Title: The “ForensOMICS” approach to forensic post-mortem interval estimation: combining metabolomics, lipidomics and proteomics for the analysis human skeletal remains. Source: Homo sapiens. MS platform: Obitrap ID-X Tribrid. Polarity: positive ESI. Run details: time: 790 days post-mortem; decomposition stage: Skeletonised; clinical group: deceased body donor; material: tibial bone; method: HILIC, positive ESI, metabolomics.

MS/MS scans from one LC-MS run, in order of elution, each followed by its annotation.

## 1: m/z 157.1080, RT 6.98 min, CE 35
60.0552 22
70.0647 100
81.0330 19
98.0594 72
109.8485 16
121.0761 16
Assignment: C6H13N4O+; most likely C6H12N4O as [M+H]+. No structure assigned. Estimated probability 0.94.

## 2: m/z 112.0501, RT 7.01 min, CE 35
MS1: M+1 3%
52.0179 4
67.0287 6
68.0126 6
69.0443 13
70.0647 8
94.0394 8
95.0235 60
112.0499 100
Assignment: [M+H]+, C4H5N3O, [nH]1c(N)ccnc1=O, Cytosine [level 2]

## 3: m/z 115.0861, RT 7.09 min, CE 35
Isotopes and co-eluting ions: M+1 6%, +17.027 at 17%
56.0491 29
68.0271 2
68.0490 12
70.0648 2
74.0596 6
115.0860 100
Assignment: Fragments: 68.0490 C4H6N+, 56.0491 C3H6N+. C5H11N2O+; most likely C5H10N2O as [M+H]+. No structure assigned. Estimated probability 0.93.

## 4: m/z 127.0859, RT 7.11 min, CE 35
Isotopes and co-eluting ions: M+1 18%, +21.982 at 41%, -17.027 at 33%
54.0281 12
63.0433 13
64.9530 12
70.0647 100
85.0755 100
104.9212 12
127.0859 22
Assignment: Assigned ions: 85.0755 C4H9N2+, 70.0647 C4H8N+. Composition C6H11N2O+; not identified further. Estimated probability 0.92.
Chance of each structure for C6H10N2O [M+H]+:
- 11% 4-Morpholineacetonitrile, N#CCN1CCOCC1
- 89% something else

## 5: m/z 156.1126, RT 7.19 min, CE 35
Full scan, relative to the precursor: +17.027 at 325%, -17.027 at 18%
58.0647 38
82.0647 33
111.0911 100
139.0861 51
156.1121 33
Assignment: C7H14N3O+; most likely C7H13N3O as [M+H]+. No structure assigned. Class: Carboxylic acids and derivatives. Estimated probability 0.96.
Chance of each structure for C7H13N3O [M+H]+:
- 49% 2-(2-iminopiperidin-1-yl)acetamide, N=C1CCCCN1CC(N)=O
- 51% something else

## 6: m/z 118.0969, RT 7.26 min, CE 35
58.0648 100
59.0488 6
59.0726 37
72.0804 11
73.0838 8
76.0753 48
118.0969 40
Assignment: Fragment formulas: 76.0753 C3H10NO+, 59.0488 C3H7O+, 58.0648 C3H8N+. C4H12N3O+; most likely C4H11N3O as [M+H]+. No structure assigned. Estimated probability 0.99.
Chance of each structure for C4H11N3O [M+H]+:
- 44% 2-(3-hydroxypropyl)guanidine, N=C(N)NCCCO
- 56% something else

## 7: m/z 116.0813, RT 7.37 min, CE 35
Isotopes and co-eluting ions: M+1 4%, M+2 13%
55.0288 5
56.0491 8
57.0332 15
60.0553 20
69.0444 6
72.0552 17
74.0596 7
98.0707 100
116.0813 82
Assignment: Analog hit: 3-Guanidinopropionic acid | N=C(N)NCCC(=O)O | [M+H]+ | delta -15.9949 | -O. 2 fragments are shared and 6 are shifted. Ion C4H10N3O+, neutral C4H9N3O. The formula is firmer than the structure.

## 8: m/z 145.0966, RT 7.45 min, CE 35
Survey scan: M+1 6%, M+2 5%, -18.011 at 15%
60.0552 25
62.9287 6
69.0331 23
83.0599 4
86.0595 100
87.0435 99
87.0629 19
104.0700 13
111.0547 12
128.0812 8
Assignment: Fragment formulas: 104.0700 C4H10NO2+, 87.0435 C4H7O2+, 86.0595 C4H8NO+, 69.0331 C4H5O+. C6H13N2O2+; most likely C6H12N2O2 as [M+H]+. No structure assigned. Estimated probability 0.93.
Chance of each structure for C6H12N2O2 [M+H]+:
- 22% CC(N)=NCCCC(=O)O (in silico)
- 78% something else

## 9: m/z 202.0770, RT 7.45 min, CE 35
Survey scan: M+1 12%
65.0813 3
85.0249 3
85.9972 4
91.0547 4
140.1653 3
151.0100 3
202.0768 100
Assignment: Not annotated.

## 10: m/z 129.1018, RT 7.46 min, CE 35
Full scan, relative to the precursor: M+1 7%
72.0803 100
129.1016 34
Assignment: Composition C6H13N2O+; not identified further. Estimated probability 0.99.
Chance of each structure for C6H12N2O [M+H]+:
- 15% 2-amino-1-pyrrolidin-1-ylethanone, NCC(=O)N1CCCC1
- 85% something else

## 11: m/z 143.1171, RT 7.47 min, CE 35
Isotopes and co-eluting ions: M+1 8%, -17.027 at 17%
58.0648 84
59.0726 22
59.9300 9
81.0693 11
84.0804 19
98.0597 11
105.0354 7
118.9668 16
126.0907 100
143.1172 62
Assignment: Peaks explained: 126.0907 C7H12NO+, 98.0597 C5H8NO+, 84.0804 C5H10N+, 81.0693 C6H9+, 58.0648 C3H8N+. Composition C7H15N2O+; not identified further. Estimated probability 1.00.

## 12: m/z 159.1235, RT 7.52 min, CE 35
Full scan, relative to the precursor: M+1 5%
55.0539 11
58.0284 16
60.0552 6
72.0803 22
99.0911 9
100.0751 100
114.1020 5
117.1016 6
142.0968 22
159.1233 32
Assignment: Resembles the [M+H]+ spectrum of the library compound (CCCCC(=O)NCCCCN=C(N)N, m/z 215.1866); the precursor differs by -C4H8. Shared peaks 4, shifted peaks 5. That gives C6H14N4O ([M+H]+). Treat the relationship as a lead only.

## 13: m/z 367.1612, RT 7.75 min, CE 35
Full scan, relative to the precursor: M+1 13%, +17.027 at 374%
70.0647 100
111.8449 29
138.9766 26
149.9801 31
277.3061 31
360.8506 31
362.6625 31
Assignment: Unknown.

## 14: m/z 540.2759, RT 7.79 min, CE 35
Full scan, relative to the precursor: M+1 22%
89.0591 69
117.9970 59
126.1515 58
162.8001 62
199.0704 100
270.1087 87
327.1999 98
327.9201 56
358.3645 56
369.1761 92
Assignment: Unassigned.

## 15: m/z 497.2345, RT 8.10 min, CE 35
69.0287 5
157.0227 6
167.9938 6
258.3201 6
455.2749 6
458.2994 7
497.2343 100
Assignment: No annotation.

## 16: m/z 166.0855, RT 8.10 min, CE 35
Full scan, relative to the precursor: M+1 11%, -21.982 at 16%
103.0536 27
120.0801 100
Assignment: [M+H]+, C9H11NO2, NC(Cc1ccccc1)C(=O)O, Phenylalanine [level 2] Regioisomers cannot be ruled out by MS2.

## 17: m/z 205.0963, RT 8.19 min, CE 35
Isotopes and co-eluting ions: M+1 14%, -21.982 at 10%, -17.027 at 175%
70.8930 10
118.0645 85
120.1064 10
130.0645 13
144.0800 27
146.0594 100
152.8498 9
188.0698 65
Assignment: Tentative: Tryptophan (C11H12N2O2, [M+H]+), NC(Cc1c[nH]c2ccccc12)C(=O)O, or a close isomer. The spectrum does not separate it from O=C(O)CNCc1c[nH]c2ccccc12.

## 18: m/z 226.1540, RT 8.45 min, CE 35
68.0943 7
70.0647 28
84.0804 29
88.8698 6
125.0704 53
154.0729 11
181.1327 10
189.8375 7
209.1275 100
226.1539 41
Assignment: C11H20N3O2+; most likely C11H19N3O2 as [M+H]+. No structure assigned. Estimated probability 0.82.
Chance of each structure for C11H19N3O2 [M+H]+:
- 30% NCCCCC1NC(=O)C2CCCN2C1=O
- 70% something else

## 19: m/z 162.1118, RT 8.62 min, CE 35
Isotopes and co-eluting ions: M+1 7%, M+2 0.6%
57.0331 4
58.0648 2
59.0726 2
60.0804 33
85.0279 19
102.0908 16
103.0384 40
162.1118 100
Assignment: Composition C7H16NO3+; not identified further. Class: Organonitrogen compounds. Estimated probability 1.00.

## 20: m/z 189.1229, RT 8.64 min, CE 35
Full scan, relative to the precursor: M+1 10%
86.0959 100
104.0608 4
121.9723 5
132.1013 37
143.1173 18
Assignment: C8H17N2O3+; most likely C8H16N2O3 as [M+H]+. No structure assigned. Estimated probability 0.97.
Chance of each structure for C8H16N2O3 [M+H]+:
- 15% Gly-Ile, CCC(C)C(NC(=O)CN)C(=O)O
- 12% Gly-Leu, CC(C)CC(NC(=O)CN)C(=O)O
- 73% something else

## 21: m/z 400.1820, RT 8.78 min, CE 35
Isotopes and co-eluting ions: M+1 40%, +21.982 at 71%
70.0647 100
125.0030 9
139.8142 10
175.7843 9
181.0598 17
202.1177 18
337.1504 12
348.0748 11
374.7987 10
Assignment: No confident match or formula.

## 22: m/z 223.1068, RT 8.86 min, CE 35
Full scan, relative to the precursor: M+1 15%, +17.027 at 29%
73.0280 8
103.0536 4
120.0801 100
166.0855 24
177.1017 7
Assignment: Fragments: 177.1017 C10H13N2O+, 166.0855 C9H12NO2+, 120.0801 C8H10N+, 73.0280 C3H5O2+. Glycyl-phenylalanine, NCC(=O)NC(Cc1ccccc1)C(=O)O or a close isomer (C11H14N2O3, [M+H]+). Estimated probability 0.93.
Chance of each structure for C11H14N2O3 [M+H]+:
- 93% Glycyl-phenylalanine, NCC(=O)NC(Cc1ccccc1)C(=O)O
- 7% something else

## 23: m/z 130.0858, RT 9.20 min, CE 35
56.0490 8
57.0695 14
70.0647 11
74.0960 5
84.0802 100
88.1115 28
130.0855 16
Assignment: Peaks explained: 84.0802 C5H10N+, 57.0695 C4H9+. C6H12NO2+; most likely C6H11NO2 as [M+H]+. No structure assigned. Estimated probability 0.93.
Chance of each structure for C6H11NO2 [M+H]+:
- 4% 2-iminohexanoic acid, CCCCC(=N)C(=O)O
- 4% 2-imino-3-methylpentanoic acid, CCC(C)C(=N)C(=O)O
- 3% Pipecolic acid, O=C(O)C1CCCCN1
- 89% something else

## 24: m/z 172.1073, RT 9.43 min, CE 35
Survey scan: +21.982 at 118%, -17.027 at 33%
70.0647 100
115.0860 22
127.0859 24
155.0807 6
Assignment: Composition C7H14N3O2+; not identified further. Estimated probability 1.00.

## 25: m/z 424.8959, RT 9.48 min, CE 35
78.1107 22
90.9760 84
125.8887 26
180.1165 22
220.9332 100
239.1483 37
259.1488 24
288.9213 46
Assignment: No confident match or formula.

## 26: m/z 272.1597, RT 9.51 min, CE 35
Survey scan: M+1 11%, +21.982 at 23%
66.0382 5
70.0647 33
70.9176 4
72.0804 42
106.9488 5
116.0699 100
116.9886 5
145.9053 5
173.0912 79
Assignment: C12H22N3O4+; most likely C12H21N3O4 as [M+H]+. No structure assigned. Estimated probability 0.94.
Chance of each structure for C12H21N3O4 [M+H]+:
- 17% Val-Gly-Pro, CC(C)C(N)C(=O)NCC(=O)N1CCCC1C(=O)O
- 7% Gly-Val-Pro, CC(C)C(NC(=O)CN)C(=O)N1CCCC1C(=O)O
- 76% something else

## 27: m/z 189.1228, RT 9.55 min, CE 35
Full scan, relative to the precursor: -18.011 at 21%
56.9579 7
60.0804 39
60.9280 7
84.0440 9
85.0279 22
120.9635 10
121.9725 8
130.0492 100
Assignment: Composition C8H17N2O3+; not identified further. Estimated probability 1.00.
Chance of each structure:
- 30% DIBOA tetrahexose, C[N+](C)(C)C(CCC(N)=O)C(=O)[O-] as [M]+
- 4% C[N+](C)(C)CC(CC(N)=O)C(=O)O as [M]+ (in silico)
- 66% something else

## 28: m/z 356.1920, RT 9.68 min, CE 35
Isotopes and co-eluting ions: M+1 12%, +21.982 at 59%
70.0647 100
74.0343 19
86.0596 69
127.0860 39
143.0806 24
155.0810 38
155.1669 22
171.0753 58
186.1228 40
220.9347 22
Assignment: Fragment formulas: 186.1228 C8H16N3O2+, 171.0753 C7H11N2O3+, 155.0810 C7H11N2O2+, 127.0860 C6H11N2O+, 86.0596 C4H8NO+, 70.0647 C4H8N+. C15H26N5O5+; most likely C15H25N5O5 as [M+H]+. No structure assigned. Estimated probability 0.94.

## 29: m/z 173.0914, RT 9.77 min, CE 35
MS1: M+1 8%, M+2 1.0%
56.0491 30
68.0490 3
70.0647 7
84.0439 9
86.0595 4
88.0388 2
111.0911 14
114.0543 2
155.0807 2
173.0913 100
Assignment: Composition C7H13N2O3+; not identified further. Possibly formed in the source. Estimated probability 1.00.

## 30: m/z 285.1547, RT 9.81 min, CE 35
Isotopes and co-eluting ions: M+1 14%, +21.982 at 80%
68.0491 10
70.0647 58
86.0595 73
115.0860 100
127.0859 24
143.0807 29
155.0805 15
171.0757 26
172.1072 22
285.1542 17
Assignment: C12H21N4O4+; most likely C12H20N4O4 as [M+H]+. No structure assigned. Class: Carboxylic acids and derivatives. Estimated probability 1.00.
Chance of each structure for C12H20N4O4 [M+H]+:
- 21% NC(=O)C1CCCN1C(=O)CNC(=O)C1CC(O)CN1 (in silico)
- 79% something else
